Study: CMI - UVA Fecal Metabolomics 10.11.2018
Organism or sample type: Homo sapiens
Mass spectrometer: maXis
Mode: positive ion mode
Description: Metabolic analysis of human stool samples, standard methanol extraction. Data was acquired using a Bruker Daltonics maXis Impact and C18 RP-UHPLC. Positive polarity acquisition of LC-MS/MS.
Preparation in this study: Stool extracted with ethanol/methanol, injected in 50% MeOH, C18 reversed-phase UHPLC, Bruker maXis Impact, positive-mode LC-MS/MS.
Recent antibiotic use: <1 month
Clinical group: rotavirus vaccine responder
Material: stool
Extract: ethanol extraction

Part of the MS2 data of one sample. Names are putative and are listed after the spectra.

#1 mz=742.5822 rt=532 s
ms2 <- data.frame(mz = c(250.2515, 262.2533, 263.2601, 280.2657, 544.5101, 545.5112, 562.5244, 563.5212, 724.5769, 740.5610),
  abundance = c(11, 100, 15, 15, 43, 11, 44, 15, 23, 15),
  ion = c(NA, "C18H32N+", NA, "C18H34NO+", "C36H66NO2+ (C6H14O7 lost)", NA, NA, "C40H67O+ (C2H13NO8 lost)", "C42H78NO8+ (H2O lost)", NA))
#2 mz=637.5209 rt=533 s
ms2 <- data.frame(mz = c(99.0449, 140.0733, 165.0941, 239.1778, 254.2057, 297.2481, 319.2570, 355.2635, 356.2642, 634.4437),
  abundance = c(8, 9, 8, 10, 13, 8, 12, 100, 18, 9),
  ion = c("C5H7O2+", NA, NA, NA, NA, NA, NA, "C24H35O2+", NA, NA))
#3 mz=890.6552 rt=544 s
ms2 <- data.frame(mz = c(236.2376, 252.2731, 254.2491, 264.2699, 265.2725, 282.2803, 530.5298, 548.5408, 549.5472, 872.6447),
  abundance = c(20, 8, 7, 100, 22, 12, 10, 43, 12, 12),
  ion = c("C16H30N+", NA, "C16H32NO+", "C18H34N+", NA, "C18H36NO+", "C36H68NO+", "C36H70NO2+", NA, NA))
#4 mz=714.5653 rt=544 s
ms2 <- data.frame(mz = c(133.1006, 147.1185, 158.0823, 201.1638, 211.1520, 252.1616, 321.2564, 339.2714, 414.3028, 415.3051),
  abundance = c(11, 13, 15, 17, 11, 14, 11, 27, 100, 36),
  ion = c(NA, NA, "C7H12NO3+", "C15H21+", NA, NA, NA, NA, "C26H40NO3+", NA))
#5 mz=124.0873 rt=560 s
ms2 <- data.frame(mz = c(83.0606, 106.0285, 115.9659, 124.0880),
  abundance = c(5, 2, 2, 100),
  ion = c("C4H7N2+ (C2H3N lost)", NA, NA, "C6H10N3+ (precursor)"))
#6 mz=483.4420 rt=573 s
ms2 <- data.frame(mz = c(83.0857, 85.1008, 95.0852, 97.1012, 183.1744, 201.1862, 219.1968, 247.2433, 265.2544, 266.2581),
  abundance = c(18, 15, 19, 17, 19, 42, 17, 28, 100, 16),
  ion = c("C6H11+", "C6H13+", "C7H11+", "C7H13+", "C12H23O+", "C12H25O2+", "C12H27O3+", "C18H31+", "C18H33O+", NA))
#7 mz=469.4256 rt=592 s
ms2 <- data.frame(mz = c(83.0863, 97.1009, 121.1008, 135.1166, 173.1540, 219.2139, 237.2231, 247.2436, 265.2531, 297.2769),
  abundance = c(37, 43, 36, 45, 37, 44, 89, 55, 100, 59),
  ion = c("C6H11+", "C7H13+", "C9H13+", "C10H15+", "C10H21O2+", NA, "C16H29O+", "C18H31+", "C18H33O+", NA))

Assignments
1 (742.5822): C42H80NO9+; most likely C42H79NO9 as [M+H]+. No structure assigned. Class: Sphingolipids.
2 (637.5209): The ion is C42H69O4+. Class: Steroids and steroid derivatives.
3 (890.6552): C48H92NO13+; most likely C48H91NO13 as [M+H]+. No structure assigned. (p = 0.95)
4 (714.5653): C44H76NO6+; most likely C44H75NO6 as [M+H]+. No structure assigned. Class: Steroids and steroid derivatives.
Possible structures for C44H75NO6 [M+H]+ (probability): CCCCCCCCC=CCCCCCCCC(=O)OC1CCC2(C)C(CCC3C2CC(O)C2(C)C(C(C)CCC(=O)NCC(=O)O)CCC32)C1 (in silico) 10%; CCCCCCCCC=CCCCCCCCC(=O)OC1CC2C(CCC3CC(O)CCC32C)C2CCC(C(C)CCC(=O)NCC(=O)O)C12C (in silico) 3%; none of these 87%
5 (124.0873): The ion is C6H10N3+. (p = 0.99)
6 (483.4420): C30H59O4+; most likely C30H58O4 as [M+H]+. No structure assigned. (p = 0.99).
Possible structures for C30H58O4 [M+H]+ (probability): 10-dodecanoyloxyoctadecanoic acid, CCCCCCCCCCCC(=O)OC(CCCCCCCC)CCCCCCCCC(=O)O 16%; 12-dodecanoyloxyoctadecanoic acid, CCCCCCCCCCCC(=O)OC(CCCCCC)CCCCCCCCCCC(=O)O 8%; 11-dodecanoyloxyoctadecanoic acid, CCCCCCCCCCCC(=O)OC(CCCCCCC)CCCCCCCCCC(=O)O 4%; FAHFA 30:0, CCCCCCCCCCCC(=O)OC(CCCCCCCCC)CCCCCCCC(=O)O 4%; 13-dodecanoyloxyoctadecanoic acid, CCCCCCCCCCCC(=O)OC(CCCCC)CCCCCCCCCCCC(=O)O 3%; none of these 65%
7 (469.4256): C29H57O4+; most likely C29H56O4 as [M+H]+. No structure assigned. (p = 0.92).
Possible structures for C29H56O4 [M+H]+ (probability): 12-hydroxy stearic acid-C10:0, CCCCCCCCCC(=O)OC(CCCCCCC)CCCCCCCCCCC(=O)O 6%; methyl 10-decanoyloxyoctadecanoate, CCCCCCCCCC(=O)OC(CCCCCCCC)CCCCCCCCC(=O)OC 4%; none of these 90%
